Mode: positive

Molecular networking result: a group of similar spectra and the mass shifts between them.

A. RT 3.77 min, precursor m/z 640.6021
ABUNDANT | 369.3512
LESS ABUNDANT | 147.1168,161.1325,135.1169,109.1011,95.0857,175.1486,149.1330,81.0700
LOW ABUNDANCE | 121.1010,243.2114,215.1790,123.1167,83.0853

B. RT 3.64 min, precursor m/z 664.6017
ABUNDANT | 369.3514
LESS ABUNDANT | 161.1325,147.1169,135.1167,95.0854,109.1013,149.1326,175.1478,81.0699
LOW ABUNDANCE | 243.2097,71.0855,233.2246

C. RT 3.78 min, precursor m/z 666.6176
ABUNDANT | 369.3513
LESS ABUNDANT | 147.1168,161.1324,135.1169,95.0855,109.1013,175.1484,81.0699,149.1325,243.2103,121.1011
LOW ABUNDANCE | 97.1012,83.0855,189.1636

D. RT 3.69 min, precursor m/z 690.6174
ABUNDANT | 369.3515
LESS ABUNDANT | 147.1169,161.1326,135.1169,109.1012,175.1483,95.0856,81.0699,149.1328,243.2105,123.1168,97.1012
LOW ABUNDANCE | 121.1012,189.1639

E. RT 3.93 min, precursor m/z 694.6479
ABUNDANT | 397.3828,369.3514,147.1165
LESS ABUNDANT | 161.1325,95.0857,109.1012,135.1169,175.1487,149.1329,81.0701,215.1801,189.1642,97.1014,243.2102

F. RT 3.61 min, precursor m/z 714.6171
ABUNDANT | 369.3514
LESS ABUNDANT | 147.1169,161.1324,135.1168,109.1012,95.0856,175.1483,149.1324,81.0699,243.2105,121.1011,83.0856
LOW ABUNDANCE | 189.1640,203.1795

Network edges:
C to D: +23.9998, +C2
C to F: +47.9995, +C4
A to C: +26.0155, +C2H2
B to C: +2.0159, +H2
C to E: +28.0303, +C2H4

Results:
C: Assigned ions: 369.3513 C27H45+, 161.1324 C12H17+, 147.1168 C11H15+, 135.1169 C10H15+. cholesteryl ester; CE 18:2; C45H76O2; [M+NH4]+.
D: Level 3: CE 20:4 | C47H76O2 | [M+NH4]+.
F: Fragments are those of a cholesteryl ester. Mass fits CE 22:6, C49H76O2, as [M+NH4]+.
A: Fragment formulas: 369.3512 C27H45+, 161.1325 C12H17+, 147.1168 C11H15+, 135.1169 C10H15+, 109.1011 C8H13+, 95.0857 C7H11+. Fragments are those of a cholesteryl ester. Mass fits CE 16:1, C43H74O2, as [M+NH4]+.
B: Fragments are those of a cholesteryl ester. Mass fits CE 18:3, C45H74O2, as [M+NH4]+.
E: Fragments are those of a cholesteryl ester. Mass fits CE 20:2, C47H80O2, as [M+NH4]+.
